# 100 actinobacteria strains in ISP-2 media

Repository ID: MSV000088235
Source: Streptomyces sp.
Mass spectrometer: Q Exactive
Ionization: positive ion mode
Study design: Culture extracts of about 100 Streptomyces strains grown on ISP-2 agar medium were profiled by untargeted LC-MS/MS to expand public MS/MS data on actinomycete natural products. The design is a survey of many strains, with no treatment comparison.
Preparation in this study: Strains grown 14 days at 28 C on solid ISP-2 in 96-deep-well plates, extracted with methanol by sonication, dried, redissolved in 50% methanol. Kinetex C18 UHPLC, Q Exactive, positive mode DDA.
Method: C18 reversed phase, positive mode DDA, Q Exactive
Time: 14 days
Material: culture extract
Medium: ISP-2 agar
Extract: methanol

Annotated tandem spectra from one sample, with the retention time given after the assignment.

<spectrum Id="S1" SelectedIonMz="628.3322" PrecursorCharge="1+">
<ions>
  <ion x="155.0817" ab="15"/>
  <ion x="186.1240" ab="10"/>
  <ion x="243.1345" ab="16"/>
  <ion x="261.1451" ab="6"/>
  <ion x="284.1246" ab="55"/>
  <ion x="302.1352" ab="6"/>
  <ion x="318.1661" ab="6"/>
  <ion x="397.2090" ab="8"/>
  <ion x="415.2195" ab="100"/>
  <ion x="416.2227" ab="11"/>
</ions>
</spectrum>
Ion C27H46N7O10+, likely [M+H]+ of C27H45N7O10; structure open. RT = 2.3 min.
Structure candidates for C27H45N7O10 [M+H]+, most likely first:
  CCC(C)C(NC(=O)C(CCC(=O)O)NC(=O)CNC(=O)C1CCCN1C(=O)C(NC(=O)C(N)CC(N)=O)C(C)C)C(=O)O (in silico), p=0.08
  CC(C)CC(NC(=O)C(CCC(=O)O)NC(=O)CNC(=O)C1CCCN1C(=O)C(NC(=O)C(N)CC(N)=O)C(C)C)C(=O)O (in silico), p=0.03
  not listed, p=0.89
Assigned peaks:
  155.0817: C7H11N2O2+
  186.1240: C8H16N3O2+
  415.2195: C18H31N4O7+

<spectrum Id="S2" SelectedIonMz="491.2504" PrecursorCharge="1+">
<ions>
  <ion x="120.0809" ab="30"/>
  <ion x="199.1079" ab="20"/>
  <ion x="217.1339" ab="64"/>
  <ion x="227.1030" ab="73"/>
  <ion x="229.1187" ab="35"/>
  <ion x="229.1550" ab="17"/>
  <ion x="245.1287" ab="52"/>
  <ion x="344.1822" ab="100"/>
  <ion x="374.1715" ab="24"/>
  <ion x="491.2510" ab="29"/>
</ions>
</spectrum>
Ion C24H35N4O7+, likely [M+H]+ of C24H34N4O7; structure open. RT = 2.8 min.
Structure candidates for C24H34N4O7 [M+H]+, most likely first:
  CC(C)C(NC(=O)C(CCC(=O)O)NC(=O)C1CCCN1C(=O)C(N)Cc1ccccc1)C(=O)O (in silico), p=0.23
  not listed, p=0.77
Assigned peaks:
  120.0809: C8H10N+
  199.1079: C9H15N2O3+
  217.1339: C13H17N2O+
  227.1030: C10H15N2O4+
  229.1187: C10H17N2O4+
  229.1550: C11H21N2O3+
  245.1287: C14H17N2O2+
  344.1822: C15H26N3O6+
  374.1715: C19H24N3O5+
  491.2510: C24H35N4O7+ precursor

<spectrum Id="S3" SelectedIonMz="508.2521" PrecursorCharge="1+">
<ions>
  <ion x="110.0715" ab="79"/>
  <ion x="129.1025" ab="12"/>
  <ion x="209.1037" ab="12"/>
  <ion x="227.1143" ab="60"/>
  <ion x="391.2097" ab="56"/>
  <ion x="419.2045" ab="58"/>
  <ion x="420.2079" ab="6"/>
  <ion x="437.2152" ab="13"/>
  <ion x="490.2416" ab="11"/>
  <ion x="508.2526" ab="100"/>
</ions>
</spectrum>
Ion C22H34N7O7+, likely [M+H]+ of C22H33N7O7; structure open. RT = 1.7 min.
Assigned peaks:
  110.0715: C5H8N3+
  129.1025: C6H13N2O+
  209.1037: C9H13N4O2+
  227.1143: C9H15N4O3+
  391.2097: C18H27N6O4+
  419.2045: C19H27N6O5+
  437.2152: C19H29N6O6+
  490.2416: C22H32N7O6+
  508.2526: C22H34N7O7+ precursor

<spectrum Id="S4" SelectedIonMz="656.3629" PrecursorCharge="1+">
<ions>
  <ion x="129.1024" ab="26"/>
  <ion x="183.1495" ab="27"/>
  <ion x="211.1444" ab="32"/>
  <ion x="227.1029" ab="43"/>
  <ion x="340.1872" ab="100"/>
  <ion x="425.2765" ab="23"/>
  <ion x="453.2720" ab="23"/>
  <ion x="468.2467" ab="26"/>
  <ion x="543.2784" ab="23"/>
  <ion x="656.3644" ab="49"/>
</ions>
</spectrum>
Ion C29H50N7O10+, likely [M+H]+ of C29H49N7O10; structure open. RT = 2.6 min.
Assigned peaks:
  129.1024: C6H13N2O+
  183.1495: C10H19N2O+
  211.1444: C11H19N2O2+
  656.3644: C29H50N7O10+ precursor

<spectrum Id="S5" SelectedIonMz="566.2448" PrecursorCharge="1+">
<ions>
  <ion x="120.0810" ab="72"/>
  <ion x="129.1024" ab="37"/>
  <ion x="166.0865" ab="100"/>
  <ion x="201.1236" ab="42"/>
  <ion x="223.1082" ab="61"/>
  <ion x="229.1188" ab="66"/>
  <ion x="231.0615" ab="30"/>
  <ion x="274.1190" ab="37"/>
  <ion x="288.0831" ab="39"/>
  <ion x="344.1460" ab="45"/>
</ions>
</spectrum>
Ion C25H36N5O10+, likely [M+H]+ of C25H35N5O10; structure open. RT = 2.4 min.
Assigned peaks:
  120.0810: C8H10N+
  129.1024: C6H13N2O+
  166.0865: C9H12NO2+
  201.1236: C9H17N2O3+
  223.1082: C11H15N2O3+
  229.1188: C10H17N2O4+
  231.0615: C8H11N2O6+
  274.1190: C14H16N3O3+
  288.0831: C10H14N3O7+
  344.1460: C14H22N3O7+

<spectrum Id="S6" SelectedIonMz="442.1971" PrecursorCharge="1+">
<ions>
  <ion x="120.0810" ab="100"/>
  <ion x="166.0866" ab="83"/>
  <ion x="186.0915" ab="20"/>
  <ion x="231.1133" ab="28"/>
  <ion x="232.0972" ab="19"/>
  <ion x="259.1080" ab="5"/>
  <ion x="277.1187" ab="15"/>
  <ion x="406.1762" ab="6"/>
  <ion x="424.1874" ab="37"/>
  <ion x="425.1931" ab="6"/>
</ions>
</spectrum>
Ion C23H28N3O6+, likely [M+H]+ of C23H27N3O6; structure open. RT = 3.4 min.
Structure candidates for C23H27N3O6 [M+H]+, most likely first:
  NC(CCC(=O)NC(Cc1ccccc1)C(=O)NC(Cc1ccccc1)C(=O)O)C(=O)O (in silico), p=0.09
  NC(CCC(=O)NC(Cc1ccccc1)C(=O)O)C(=O)NC(Cc1ccccc1)C(=O)O (in silico), p=0.08
  Glu-Phe-Phe, NC(CCC(=O)O)C(=O)NC(Cc1ccccc1)C(=O)NC(Cc1ccccc1)C(=O)O, p=0.04
  not listed, p=0.79
Assigned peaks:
  120.0810: C8H10N+
  166.0866: C9H12NO2+
  186.0915: C12H12NO+
  231.1133: C13H15N2O2+
  232.0972: C13H14NO3+
  259.1080: C14H15N2O3+
  277.1187: C14H17N2O4+
  406.1762: C23H24N3O4+
  424.1874: C23H26N3O5+

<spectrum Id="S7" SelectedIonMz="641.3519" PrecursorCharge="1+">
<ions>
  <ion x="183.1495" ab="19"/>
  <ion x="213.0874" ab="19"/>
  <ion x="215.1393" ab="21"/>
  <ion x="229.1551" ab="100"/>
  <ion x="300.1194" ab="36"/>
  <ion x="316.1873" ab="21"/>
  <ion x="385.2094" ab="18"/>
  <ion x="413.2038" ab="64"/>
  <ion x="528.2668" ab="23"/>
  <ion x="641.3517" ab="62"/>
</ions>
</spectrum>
Ion C29H49N6O10+, likely [M+H]+ of C29H48N6O10; structure open. RT = 2.9 min.
Assigned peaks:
  183.1495: C10H19N2O+
  215.1393: C10H19N2O3+
  229.1551: C11H21N2O3+
  300.1194: C12H18N3O6+
  316.1873: C14H26N3O5+
  385.2094: C17H29N4O6+
  413.2038: C18H29N4O7+
  528.2668: C23H38N5O9+
  641.3517: C29H49N6O10+ precursor

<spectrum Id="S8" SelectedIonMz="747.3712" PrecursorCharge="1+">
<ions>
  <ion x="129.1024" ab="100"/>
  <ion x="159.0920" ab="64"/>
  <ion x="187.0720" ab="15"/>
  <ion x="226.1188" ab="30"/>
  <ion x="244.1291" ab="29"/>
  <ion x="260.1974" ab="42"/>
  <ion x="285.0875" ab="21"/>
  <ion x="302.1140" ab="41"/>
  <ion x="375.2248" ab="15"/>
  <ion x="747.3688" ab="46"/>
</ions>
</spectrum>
Ion C34H51N8O11+, likely [M+H]+ of C34H50N8O11; structure open. RT = 2.8 min.
Assigned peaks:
  129.1024: C6H13N2O+
  159.0920: C10H11N2+
  226.1188: C10H16N3O3+
  244.1291: C10H18N3O4+
  260.1974: C12H26N3O3+
  747.3688: C34H51N8O11+ precursor

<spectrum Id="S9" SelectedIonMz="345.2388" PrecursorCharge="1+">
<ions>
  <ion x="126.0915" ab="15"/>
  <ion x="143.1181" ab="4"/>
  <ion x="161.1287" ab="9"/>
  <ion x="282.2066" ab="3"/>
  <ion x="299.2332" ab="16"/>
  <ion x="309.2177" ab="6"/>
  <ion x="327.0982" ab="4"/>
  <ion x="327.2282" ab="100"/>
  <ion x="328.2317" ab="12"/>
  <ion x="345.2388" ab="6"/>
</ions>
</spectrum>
Ion formula probably C17H33N2O5+. RT = 3.2 min.
Assigned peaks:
  126.0915: C7H12NO+
  161.1287: C7H17N2O2+
  299.2332: C16H31N2O3+
  309.2177: C17H29N2O3+
  327.2282: C17H31N2O4+
  345.2388: C17H33N2O5+ precursor

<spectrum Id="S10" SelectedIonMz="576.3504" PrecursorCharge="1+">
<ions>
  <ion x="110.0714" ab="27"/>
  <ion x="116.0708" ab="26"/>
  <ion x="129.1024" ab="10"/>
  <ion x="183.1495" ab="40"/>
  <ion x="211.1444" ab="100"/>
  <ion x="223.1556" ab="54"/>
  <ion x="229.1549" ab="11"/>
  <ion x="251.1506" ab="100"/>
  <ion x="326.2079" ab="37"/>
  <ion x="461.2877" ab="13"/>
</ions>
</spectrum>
Ion C28H46N7O6+, likely [M+H]+ of C28H45N7O6; structure open. RT = 2.7 min.
Structure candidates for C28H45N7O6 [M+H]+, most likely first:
  CC(C)CC(NC(=O)C1CCCN1C(=O)C(CC(C)C)NC(=O)C(N)Cc1cnc[nH]1)C(=O)N1CCCC1C(=O)O, p=0.13
  CCC(C)C(NC(=O)C1CCCN1C(=O)C(NC(=O)C(N)Cc1cnc[nH]1)C(C)CC)C(=O)N1CCCC1C(=O)O (in silico), p=0.04
  CCC(C)C(NC(=O)C(N)Cc1cnc[nH]1)C(=O)N1CCCC1C(=O)NC(CC(C)C)C(=O)N1CCCC1C(=O)O (in silico), p=0.03
  not listed, p=0.80
Assigned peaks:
  110.0714: C5H8N3+
  116.0708: C5H10NO2+
  129.1024: C6H13N2O+
  183.1495: C10H19N2O+
  211.1444: C11H19N2O2+
  223.1556: C11H19N4O+
  229.1549: C11H21N2O3+
  251.1506: C12H19N4O2+

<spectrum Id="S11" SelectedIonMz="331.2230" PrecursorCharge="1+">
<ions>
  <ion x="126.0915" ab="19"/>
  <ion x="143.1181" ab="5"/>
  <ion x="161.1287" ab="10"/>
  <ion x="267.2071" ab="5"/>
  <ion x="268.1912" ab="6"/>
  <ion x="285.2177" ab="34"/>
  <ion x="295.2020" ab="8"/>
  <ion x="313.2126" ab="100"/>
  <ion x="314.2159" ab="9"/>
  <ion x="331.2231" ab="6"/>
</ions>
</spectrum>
Ion C16H31N2O5+, likely [M+H]+ of C16H30N2O5; structure open. RT = 2.7 min.
Structure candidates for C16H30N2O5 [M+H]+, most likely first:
  9-[[(1S)-6-amino-1-carboxyhexyl]amino]-9-oxononanoic acid, NCCCCCC(NC(=O)CCCCCCCC(=O)O)C(=O)O, p=0.10
  not listed, p=0.90
Assigned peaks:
  126.0915: C7H12NO+
  143.1181: C7H15N2O+
  161.1287: C7H17N2O2+
  267.2071: C15H27N2O2+
  268.1912: C15H26NO3+
  285.2177: C15H29N2O3+
  295.2020: C16H27N2O3+
  313.2126: C16H29N2O4+
  331.2231: C16H31N2O5+ precursor

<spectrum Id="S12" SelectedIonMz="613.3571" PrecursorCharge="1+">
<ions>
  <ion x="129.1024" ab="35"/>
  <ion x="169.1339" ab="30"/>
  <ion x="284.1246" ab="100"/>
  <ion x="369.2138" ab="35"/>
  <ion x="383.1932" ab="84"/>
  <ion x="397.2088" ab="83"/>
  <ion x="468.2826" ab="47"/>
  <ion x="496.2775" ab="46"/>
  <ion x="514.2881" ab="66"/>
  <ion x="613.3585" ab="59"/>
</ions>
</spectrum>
Ion C28H49N6O9+, likely [M+H]+ of C28H48N6O9; structure open. RT = 2.6 min.
Assigned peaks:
  129.1024: C6H13N2O+
  169.1339: C9H17N2O+
  284.1246: C12H18N3O5+
  383.1932: C17H27N4O6+
  397.2088: C18H29N4O6+
  468.2826: C22H38N5O6+
  496.2775: C23H38N5O7+
  514.2881: C23H40N5O8+
  613.3585: C28H49N6O9+ precursor

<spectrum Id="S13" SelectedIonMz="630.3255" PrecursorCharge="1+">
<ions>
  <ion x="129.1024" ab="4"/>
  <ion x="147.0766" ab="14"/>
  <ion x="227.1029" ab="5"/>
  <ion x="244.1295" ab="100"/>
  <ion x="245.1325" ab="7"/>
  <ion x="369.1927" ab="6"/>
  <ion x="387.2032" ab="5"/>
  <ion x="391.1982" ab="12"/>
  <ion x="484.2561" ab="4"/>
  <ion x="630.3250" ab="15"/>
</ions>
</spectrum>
Ion C30H44N7O8+, likely [M+H]+ of C30H43N7O8; structure open. RT = 2.1 min.
Structure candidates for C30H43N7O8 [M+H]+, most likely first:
  NCCCCC(NC(=O)C1CCC(=O)N1)C(=O)NC(Cc1ccccc1)C(=O)N1CCCC1C(=O)NC(CCC(N)=O)C(=O)O (in silico), p=0.23
  not listed, p=0.77
Assigned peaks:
  147.0766: C5H11N2O3+
  391.1982: C19H27N4O5+
  484.2561: C25H34N5O5+
  630.3250: C30H44N7O8+ precursor

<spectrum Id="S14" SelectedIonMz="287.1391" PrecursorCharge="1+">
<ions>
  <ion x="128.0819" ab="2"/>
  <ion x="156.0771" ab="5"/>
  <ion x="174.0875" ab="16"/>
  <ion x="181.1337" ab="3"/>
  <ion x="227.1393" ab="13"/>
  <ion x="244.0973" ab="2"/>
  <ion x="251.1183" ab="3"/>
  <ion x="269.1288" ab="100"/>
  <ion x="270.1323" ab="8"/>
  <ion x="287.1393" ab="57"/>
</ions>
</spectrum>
Ion formula probably C16H19N2O3+. RT = 2.2 min.
Structure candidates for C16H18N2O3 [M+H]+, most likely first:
  OCC(O)C(O)CCc1nccc2c1[nH]c1ccccc12 (in silico), p=0.12
  Epiisopiloturine, Cn1cnc(CC2COC(=O)C2C(O)c2ccccc2)c1, p=0.05
  Pilosine, Cn1cncc1CC1COC(=O)C1C(O)c1ccccc1, p=0.04
  not listed, p=0.79
Assigned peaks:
  269.1288: C16H17N2O2+
  287.1393: C16H19N2O3+ precursor

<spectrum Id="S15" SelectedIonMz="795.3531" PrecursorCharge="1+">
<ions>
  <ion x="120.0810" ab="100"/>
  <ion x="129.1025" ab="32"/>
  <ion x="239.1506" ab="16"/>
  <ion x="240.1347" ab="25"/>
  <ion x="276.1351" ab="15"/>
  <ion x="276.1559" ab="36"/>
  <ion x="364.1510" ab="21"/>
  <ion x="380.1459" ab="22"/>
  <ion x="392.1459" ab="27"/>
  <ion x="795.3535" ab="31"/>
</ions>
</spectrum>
Ion C34H51N8O14+, likely [M+H]+ of C34H50N8O14; structure open. RT = 1.7 min.
Assigned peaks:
  120.0810: C8H10N+
  129.1025: C6H13N2O+
  239.1506: C11H19N4O2+
  240.1347: C11H18N3O3+
  276.1351: C14H18N3O3+
  795.3535: C34H51N8O14+ precursor

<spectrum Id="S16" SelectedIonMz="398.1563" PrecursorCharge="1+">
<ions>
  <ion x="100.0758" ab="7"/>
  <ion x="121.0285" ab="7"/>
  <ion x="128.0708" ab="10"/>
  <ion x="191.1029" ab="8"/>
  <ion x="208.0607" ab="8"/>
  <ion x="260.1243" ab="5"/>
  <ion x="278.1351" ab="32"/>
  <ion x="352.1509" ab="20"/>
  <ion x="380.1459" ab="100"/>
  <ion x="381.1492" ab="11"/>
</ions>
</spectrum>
Ion C17H24N3O8+, likely [M+H]+ of C17H23N3O8; structure open. Likely class: Carboxylic acids and derivatives. RT = 1.6 min.
Assigned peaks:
  100.0758: C5H10NO+
  121.0285: C7H5O2+
  128.0708: C6H10NO2+
  191.1029: C7H15N2O4+
  208.0607: C10H10NO4+
  260.1243: C10H18N3O5+
  278.1351: C10H20N3O6+
  352.1509: C16H22N3O6+
  380.1459: C17H22N3O7+

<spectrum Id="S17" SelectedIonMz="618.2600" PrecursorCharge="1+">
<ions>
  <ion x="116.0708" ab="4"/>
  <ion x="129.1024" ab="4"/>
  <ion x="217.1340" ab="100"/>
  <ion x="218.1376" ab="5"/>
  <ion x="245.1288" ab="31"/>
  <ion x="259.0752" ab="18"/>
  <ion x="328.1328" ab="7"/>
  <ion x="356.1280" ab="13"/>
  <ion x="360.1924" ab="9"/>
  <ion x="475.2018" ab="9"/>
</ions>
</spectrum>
Ion C29H40N5O8S+, likely [M+H]+ of C29H39N5O8S; structure open. RT = 3.0 min.
Structure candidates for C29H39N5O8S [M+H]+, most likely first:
  CS(=O)CCC(NC(=O)C1CCC(=O)N1)C(=O)N1CCCC1C(=O)NC(Cc1ccccc1)C(=O)N1CCCC1C(=O)O (in silico), p=0.14
  not listed, p=0.86
Assigned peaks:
  116.0708: C5H10NO2+
  129.1024: C6H13N2O+
  217.1340: C13H17N2O+
  245.1288: C14H17N2O2+
  356.1280: C15H22N3O5S+
  475.2018: C23H31N4O5S+

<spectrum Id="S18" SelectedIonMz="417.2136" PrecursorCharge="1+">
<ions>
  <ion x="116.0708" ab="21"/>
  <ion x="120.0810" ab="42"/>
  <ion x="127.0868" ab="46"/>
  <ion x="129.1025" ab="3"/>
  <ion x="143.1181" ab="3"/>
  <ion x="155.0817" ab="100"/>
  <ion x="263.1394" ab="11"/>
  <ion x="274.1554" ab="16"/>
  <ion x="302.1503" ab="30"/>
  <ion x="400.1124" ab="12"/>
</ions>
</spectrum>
Ion C21H29N4O5+, likely [M+H]+ of C21H28N4O5; structure open. RT = 2.7 min.
Structure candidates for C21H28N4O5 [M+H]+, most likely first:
  NCC(=O)N1CCCC1C(=O)NC(Cc1ccccc1)C(=O)N1CCCC1C(=O)O (in silico), p=0.21
  not listed, p=0.79
Assigned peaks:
  116.0708: C5H10NO2+
  120.0810: C8H10N+
  127.0868: C6H11N2O+
  155.0817: C7H11N2O2+
  263.1394: C14H19N2O3+
  274.1554: C15H20N3O2+
  302.1503: C16H20N3O3+

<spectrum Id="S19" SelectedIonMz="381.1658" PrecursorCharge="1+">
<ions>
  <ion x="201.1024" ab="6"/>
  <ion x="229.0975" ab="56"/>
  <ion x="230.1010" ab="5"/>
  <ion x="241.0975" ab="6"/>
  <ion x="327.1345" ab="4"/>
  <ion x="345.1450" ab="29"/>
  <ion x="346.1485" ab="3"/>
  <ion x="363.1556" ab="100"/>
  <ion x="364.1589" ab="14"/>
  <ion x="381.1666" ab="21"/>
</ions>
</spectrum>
Ion C18H25N2O7+, likely [M+H]+ of C18H24N2O7; structure open. RT = 3.2 min.
Assigned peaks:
  201.1024: C12H13N2O+
  229.0975: C13H13N2O2+
  345.1450: C18H21N2O5+
  363.1556: C18H23N2O6+
  381.1666: C18H25N2O7+ precursor

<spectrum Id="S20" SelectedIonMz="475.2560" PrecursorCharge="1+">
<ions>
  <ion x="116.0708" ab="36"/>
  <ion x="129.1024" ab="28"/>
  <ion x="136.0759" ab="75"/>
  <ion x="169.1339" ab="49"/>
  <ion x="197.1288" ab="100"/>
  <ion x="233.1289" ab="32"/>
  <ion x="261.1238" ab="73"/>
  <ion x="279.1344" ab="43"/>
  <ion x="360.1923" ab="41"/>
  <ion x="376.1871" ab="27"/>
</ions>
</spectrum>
Ion C24H35N4O6+, likely [M+H]+ of C24H34N4O6; structure open. RT = 2.3 min.
Structure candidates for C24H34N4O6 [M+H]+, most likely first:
  CC(C)C(N)C(=O)N1CCCC1C(=O)NC(Cc1ccc(O)cc1)C(=O)N1CCCC1C(=O)O (in silico), p=0.23
  not listed, p=0.77
Assigned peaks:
  116.0708: C5H10NO2+
  129.1024: C6H13N2O+
  136.0759: C8H10NO+
  169.1339: C9H17N2O+
  197.1288: C10H17N2O2+
  233.1289: C13H17N2O2+
  261.1238: C14H17N2O3+
  279.1344: C14H19N2O4+
  360.1923: C19H26N3O4+
  376.1871: C19H26N3O5+

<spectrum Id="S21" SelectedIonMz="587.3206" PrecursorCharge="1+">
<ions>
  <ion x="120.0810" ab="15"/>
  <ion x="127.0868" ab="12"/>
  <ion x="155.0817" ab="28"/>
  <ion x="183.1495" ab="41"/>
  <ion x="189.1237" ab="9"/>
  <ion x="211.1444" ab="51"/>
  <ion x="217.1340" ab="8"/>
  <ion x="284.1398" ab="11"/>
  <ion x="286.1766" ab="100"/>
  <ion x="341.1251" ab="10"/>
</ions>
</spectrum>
Ion C29H43N6O7+, likely [M+H]+ of C29H42N6O7; structure open. Likely class: Polypeptides. RT = 3.2 min.
Structure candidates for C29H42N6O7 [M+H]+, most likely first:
  CC(C)CC(NC(=O)C1CCCN1C(=O)C(Cc1ccccc1)NC(=O)C1CCCN1C(=O)CN)C(=O)NCC(=O)O (in silico), p=0.13
  CCC(C)C(NC(=O)C1CCCN1C(=O)C(Cc1ccccc1)NC(=O)C1CCCN1C(=O)CN)C(=O)NCC(=O)O (in silico), p=0.06
  not listed, p=0.81
Assigned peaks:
  120.0810: C8H10N+
  127.0868: C6H11N2O+
  155.0817: C7H11N2O2+
  183.1495: C10H19N2O+
  189.1237: C8H17N2O3+
  211.1444: C11H19N2O2+
  217.1340: C13H17N2O+
  284.1398: C16H18N3O2+
  286.1766: C13H24N3O4+
  341.1251: C17H17N4O4+

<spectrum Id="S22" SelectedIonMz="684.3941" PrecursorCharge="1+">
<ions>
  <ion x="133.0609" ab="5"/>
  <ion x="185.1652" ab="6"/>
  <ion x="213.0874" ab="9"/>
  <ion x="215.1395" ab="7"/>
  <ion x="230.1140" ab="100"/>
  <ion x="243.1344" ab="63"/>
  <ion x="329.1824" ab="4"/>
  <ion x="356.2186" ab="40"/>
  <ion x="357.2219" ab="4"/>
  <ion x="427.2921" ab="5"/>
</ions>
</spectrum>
Ion C31H54N7O10+, likely [M+H]+ of C31H53N7O10; structure open. RT = 2.8 min.
Assigned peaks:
  133.0609: C4H9N2O3+
  185.1652: C10H21N2O+
  215.1395: C10H19N2O3+

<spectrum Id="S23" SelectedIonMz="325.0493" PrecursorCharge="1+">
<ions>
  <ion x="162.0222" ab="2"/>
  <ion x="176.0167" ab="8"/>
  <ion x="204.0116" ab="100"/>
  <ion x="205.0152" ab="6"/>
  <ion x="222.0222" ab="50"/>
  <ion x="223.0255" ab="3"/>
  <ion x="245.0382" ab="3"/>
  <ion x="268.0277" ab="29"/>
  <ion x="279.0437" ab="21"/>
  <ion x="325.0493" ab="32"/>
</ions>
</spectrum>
Ion C13H13N2O6S+, likely [M+H]+ of C13H12N2O6S; structure open. Likely class: Carboxylic acids and derivatives. RT = 2.8 min.
Assigned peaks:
  176.0167: C9H6NOS+
  204.0116: C10H6NO2S+
  222.0222: C10H8NO3S+
  268.0277: C11H10NO5S+
  279.0437: C12H11N2O4S+
  325.0493: C13H13N2O6S+ precursor

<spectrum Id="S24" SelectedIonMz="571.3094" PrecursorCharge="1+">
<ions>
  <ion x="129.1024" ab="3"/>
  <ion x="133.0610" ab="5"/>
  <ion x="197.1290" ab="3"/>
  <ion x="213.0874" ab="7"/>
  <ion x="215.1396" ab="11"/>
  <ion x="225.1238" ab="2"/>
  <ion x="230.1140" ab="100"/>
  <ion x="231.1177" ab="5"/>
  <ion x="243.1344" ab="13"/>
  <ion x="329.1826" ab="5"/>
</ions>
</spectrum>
Ion C25H43N6O9+, likely [M+H]+ of C25H42N6O9; structure open. RT = 1.9 min.
Structure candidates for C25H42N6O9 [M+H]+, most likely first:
  CCC(C)C(NC(=O)C(N)CCC(=O)O)C(=O)NC(C(=O)N1CCCC1C(=O)NC(CC(N)=O)C(=O)O)C(C)C, p=0.49
  not listed, p=0.51
Assigned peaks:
  133.0610: C4H9N2O3+
  215.1396: C10H19N2O3+
  230.1140: C9H16N3O4+
  329.1826: C14H25N4O5+

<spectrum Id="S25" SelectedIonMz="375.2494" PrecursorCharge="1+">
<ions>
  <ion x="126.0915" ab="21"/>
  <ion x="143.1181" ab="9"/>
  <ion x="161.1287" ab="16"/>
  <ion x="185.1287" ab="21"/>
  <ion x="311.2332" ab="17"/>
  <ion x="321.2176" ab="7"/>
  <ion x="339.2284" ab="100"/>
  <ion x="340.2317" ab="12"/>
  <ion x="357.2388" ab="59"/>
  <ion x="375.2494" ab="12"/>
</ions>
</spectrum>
Ion C18H35N2O6+, likely [M+H]+ of C18H34N2O6; structure open. RT = 2.9 min.
Assigned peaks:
  126.0915: C7H12NO+
  143.1181: C7H15N2O+
  161.1287: C7H17N2O2+
  185.1287: C9H17N2O2+
  311.2332: C17H31N2O3+
  321.2176: C18H29N2O3+
  339.2284: C18H31N2O4+
  357.2388: C18H33N2O5+
  375.2494: C18H35N2O6+ precursor

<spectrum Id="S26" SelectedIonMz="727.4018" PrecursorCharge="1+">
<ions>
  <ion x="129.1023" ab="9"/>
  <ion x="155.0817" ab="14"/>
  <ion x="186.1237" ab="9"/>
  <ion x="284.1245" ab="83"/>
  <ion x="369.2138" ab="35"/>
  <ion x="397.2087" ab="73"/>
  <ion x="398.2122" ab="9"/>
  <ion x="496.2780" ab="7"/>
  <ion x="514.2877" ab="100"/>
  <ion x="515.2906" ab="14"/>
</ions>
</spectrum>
Ion C32H55N8O11+, likely [M+H]+ of C32H54N8O11; structure open. RT = 2.7 min.
Structure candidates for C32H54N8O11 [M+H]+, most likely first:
  CCC(C)C(NC(=O)C(CCC(=O)O)NC(=O)CNC(=O)C1CCCN1C(=O)C(NC(=O)C(N)CC(N)=O)C(C)C)C(=O)NC(C(=O)O)C(C)C (in silico), p=0.08
  CC(C)CC(NC(=O)C(CCC(=O)O)NC(=O)CNC(=O)C1CCCN1C(=O)C(NC(=O)C(N)CC(N)=O)C(C)C)C(=O)NC(C(=O)O)C(C)C (in silico), p=0.03
  not listed, p=0.89
Assigned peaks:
  129.1023: C6H13N2O+
  155.0817: C7H11N2O2+
  186.1237: C8H16N3O2+
  514.2877: C23H40N5O8+

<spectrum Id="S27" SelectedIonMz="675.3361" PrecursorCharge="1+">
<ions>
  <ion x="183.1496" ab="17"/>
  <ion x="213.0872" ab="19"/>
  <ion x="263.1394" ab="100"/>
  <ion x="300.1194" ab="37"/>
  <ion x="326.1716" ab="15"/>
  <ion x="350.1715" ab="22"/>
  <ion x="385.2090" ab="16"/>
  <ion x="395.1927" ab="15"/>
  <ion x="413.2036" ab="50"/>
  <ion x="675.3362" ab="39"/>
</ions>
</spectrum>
Ion C32H47N6O10+, likely [M+H]+ of C32H46N6O10; structure open. Likely class: Peptidomimetics. RT = 3.2 min.
Assigned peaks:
  183.1496: C10H19N2O+
  263.1394: C14H19N2O3+
  300.1194: C12H18N3O6+
  326.1716: C15H24N3O5+
  350.1715: C17H24N3O5+
  413.2036: C18H29N4O7+
  675.3362: C32H47N6O10+ precursor

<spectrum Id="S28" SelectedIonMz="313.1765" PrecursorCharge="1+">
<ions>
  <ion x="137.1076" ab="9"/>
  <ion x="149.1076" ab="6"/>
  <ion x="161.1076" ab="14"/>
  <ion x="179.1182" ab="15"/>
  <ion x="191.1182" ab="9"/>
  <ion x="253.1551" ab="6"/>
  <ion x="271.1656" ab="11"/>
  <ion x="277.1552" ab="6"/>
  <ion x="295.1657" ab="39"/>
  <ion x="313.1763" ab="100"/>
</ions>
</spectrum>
Ion C15H25N2O5+, likely [M+H]+ of C15H24N2O5; structure open. RT = 1.6 min.
Structure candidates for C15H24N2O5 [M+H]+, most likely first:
  CC(=O)Nc1cc(C)c(C)cc1NCC(O)C(O)C(O)CO (in silico), p=0.21
  not listed, p=0.79
Assigned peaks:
  137.1076: C8H13N2+
  149.1076: C9H13N2+
  161.1076: C10H13N2+
  179.1182: C10H15N2O+
  191.1182: C11H15N2O+
  253.1551: C13H21N2O3+
  271.1656: C13H23N2O4+
  277.1552: C15H21N2O3+
  295.1657: C15H23N2O4+
  313.1763: C15H25N2O5+ precursor

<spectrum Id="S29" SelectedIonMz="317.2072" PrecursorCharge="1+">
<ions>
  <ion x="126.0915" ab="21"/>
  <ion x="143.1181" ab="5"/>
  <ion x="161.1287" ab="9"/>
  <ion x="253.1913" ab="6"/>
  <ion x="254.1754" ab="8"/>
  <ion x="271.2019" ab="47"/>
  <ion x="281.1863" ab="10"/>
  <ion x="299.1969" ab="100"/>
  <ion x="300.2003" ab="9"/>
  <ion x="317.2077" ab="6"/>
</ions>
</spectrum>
Ion C15H29N2O5+, likely [M+H]+ of C15H28N2O5; structure open. RT = 2.2 min.
Assigned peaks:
  126.0915: C7H12NO+
  143.1181: C7H15N2O+
  161.1287: C7H17N2O2+
  253.1913: C14H25N2O2+
  254.1754: C14H24NO3+
  271.2019: C14H27N2O3+
  281.1863: C15H25N2O3+
  299.1969: C15H27N2O4+
  317.2077: C15H29N2O5+ precursor

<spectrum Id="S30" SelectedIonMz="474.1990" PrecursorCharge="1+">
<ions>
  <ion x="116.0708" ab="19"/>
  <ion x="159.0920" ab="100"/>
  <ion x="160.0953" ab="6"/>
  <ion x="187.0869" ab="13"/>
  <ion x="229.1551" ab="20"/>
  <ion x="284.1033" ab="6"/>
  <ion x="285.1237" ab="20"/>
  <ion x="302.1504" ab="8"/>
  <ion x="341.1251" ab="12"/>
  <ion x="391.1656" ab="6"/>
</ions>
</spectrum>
Ion C22H28N5O7+, likely [M+H]+ of C22H27N5O7; structure open. RT = 2.6 min.
Structure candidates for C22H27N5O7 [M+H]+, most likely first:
  NCC(=O)NC(CC(=O)O)C(=O)NC(Cc1c[nH]c2ccccc12)C(=O)N1CCCC1C(=O)O (in silico), p=0.22
  not listed, p=0.78
Assigned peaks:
  116.0708: C5H10NO2+
  159.0920: C10H11N2+
  187.0869: C11H11N2O+
  229.1551: C11H21N2O3+
  284.1033: C15H14N3O3+
  285.1237: C16H17N2O3+
  302.1504: C16H20N3O3+
  341.1251: C17H17N4O4+

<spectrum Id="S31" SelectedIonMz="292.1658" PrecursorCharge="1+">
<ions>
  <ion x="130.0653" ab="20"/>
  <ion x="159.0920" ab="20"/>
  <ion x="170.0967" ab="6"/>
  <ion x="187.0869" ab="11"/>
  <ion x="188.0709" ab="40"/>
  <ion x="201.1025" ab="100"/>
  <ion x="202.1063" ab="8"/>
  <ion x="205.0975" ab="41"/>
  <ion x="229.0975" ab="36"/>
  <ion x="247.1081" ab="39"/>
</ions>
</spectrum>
Ion C15H22N3O3+, likely [M+NH4]+ of C15H18N2O3; structure open. RT = 2.9 min.
Assigned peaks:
  130.0653: C9H8N+
  159.0920: C10H11N2+
  170.0967: C12H12N+
  187.0869: C11H11N2O+
  188.0709: C11H10NO2+
  201.1025: C12H13N2O+
  205.0975: C11H13N2O2+
  229.0975: C13H13N2O2+
  247.1081: C13H15N2O3+

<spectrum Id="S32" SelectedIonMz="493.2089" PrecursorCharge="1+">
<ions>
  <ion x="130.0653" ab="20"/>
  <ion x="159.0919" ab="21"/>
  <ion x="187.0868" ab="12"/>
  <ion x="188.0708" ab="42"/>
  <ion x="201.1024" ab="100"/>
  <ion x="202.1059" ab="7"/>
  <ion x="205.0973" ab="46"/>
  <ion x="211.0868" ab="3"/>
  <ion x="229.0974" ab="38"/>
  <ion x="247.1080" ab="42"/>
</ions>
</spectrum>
Composition C26H29N4O6+; not identified further. RT = 2.9 min.
Assigned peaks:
  130.0653: C9H8N+
  159.0919: C10H11N2+
  187.0868: C11H11N2O+
  188.0708: C11H10NO2+
  201.1024: C12H13N2O+
  205.0973: C11H13N2O2+
  229.0974: C13H13N2O2+
  247.1080: C13H15N2O3+

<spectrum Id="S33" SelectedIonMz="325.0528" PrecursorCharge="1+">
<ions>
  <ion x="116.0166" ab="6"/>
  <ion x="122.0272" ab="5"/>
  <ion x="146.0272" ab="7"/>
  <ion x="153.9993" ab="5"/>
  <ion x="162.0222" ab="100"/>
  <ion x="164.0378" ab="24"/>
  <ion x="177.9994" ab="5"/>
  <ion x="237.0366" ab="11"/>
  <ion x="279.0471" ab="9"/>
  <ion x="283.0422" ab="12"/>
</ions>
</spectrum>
Level 2: N,N'-Diacetyl-L-cystine | C10H16N2O6S2 | [M+H]+ | CC(=O)NC(CSSCC(NC(C)=O)C(=O)O)C(=O)O No standard was run, so an isomer is possible. RT = 0.7 min.
Assigned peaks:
  116.0166: C4H6NOS+
  122.0272: C3H8NO2S+
  146.0272: C5H8NO2S+
  153.9993: C3H8NO2S2+
  162.0222: C5H8NO3S+ from *SCC(NC(C)=O)C(=O)O
  164.0378: C5H10NO3S+ from *SCC(NC(C)=O)C(=O)O
  177.9994: C5H8NO2S2+
  237.0366: C7H13N2O3S2+
  279.0471: C9H15N2O4S2+
  283.0422: C8H15N2O5S2+

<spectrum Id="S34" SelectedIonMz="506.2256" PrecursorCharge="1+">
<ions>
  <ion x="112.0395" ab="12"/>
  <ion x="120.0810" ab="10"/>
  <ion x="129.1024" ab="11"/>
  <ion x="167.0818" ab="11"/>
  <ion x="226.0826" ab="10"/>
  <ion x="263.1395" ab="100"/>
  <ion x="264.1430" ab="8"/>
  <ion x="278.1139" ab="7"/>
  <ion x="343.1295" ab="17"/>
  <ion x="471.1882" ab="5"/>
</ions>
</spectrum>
Ion C23H32N5O8+, likely [M+H]+ of C23H31N5O8; structure open. RT = 2.8 min.
Structure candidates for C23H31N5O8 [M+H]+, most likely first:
  CC(=O)NC(CO)C(=O)NC(CC(N)=O)C(=O)N1CCCC1C(=O)NC(Cc1ccccc1)C(=O)O (in silico), p=0.16
  not listed, p=0.84
Assigned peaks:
  112.0395: C5H6NO2+
  120.0810: C8H10N+
  129.1024: C6H13N2O+
  167.0818: C8H11N2O2+
  226.0826: C9H12N3O4+
  263.1395: C14H19N2O3+
  278.1139: C13H16N3O4+
  343.1295: C18H19N2O5+
  471.1882: C23H27N4O7+

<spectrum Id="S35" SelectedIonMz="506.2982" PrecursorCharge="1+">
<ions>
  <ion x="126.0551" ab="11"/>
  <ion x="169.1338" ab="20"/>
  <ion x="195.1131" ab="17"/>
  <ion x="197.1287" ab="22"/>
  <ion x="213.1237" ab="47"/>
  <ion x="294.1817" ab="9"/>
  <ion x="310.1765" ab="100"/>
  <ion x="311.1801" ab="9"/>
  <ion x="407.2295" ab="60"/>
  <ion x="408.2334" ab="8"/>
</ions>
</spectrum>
Ion C25H40N5O6+, likely [M+H]+ of C25H39N5O6; structure open. Likely class: Polypeptides. RT = 1.6 min.
Structure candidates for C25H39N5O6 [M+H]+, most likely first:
  CC(C)C(N)C(=O)N1CCCC1C(=O)N1CCCC1C(=O)N1CCCC1C(=O)N1CCCC1C(=O)O (in silico), p=0.20
  not listed, p=0.80
Assigned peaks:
  126.0551: C6H8NO2+
  169.1338: C9H17N2O+
  195.1131: C10H15N2O2+
  197.1287: C10H17N2O2+
  213.1237: C10H17N2O3+
  294.1817: C15H24N3O3+
  310.1765: C15H24N3O4+
  407.2295: C20H31N4O5+

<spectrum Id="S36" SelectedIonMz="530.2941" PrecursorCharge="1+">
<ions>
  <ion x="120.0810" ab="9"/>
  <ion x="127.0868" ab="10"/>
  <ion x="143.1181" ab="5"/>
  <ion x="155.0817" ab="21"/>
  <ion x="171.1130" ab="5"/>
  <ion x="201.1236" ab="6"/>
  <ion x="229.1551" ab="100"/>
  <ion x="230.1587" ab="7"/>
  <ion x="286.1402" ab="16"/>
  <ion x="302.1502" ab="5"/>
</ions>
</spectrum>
Ion C27H40N5O6+, likely [M+H]+ of C27H39N5O6; structure open. RT = 3.5 min.
Structure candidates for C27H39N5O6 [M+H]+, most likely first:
  CCC(C)C(NC(=O)C1CCCN1C(=O)C(Cc1ccccc1)NC(=O)C1CCCN1C(=O)CN)C(=O)O, p=0.45
  CC(C)CC(NC(=O)C1CCCN1C(=O)C(Cc1ccccc1)NC(=O)C1CCCN1C(=O)CN)C(=O)O, p=0.14
  not listed, p=0.41
Assigned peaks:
  120.0810: C8H10N+
  127.0868: C6H11N2O+
  143.1181: C7H15N2O+
  155.0817: C7H11N2O2+
  171.1130: C8H15N2O2+
  201.1236: C9H17N2O3+
  229.1551: C11H21N2O3+
  286.1402: C12H20N3O5+
  302.1502: C16H20N3O3+

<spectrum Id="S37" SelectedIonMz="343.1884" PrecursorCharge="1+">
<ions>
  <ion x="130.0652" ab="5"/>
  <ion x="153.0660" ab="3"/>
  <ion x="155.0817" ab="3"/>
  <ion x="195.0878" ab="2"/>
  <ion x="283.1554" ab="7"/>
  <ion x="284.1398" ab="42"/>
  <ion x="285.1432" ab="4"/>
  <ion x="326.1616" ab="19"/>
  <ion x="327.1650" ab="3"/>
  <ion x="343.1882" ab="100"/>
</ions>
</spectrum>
Ion C17H23N6O2+, likely [M+H]+ of C17H22N6O2; structure open. RT = 1.1 min.
Structure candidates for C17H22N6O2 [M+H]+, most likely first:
  NC(N)=NCCCC1NC(=O)C(Cc2c[nH]c3ccccc23)NC1=O, p=0.18
  not listed, p=0.82
Assigned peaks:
  130.0652: C9H8N+
  153.0660: C7H9N2O2+
  155.0817: C7H11N2O2+
  195.0878: C8H11N4O2+
  283.1554: C16H19N4O+
  284.1398: C16H18N3O2+
  326.1616: C17H20N5O2+
  343.1882: C17H23N6O2+ precursor
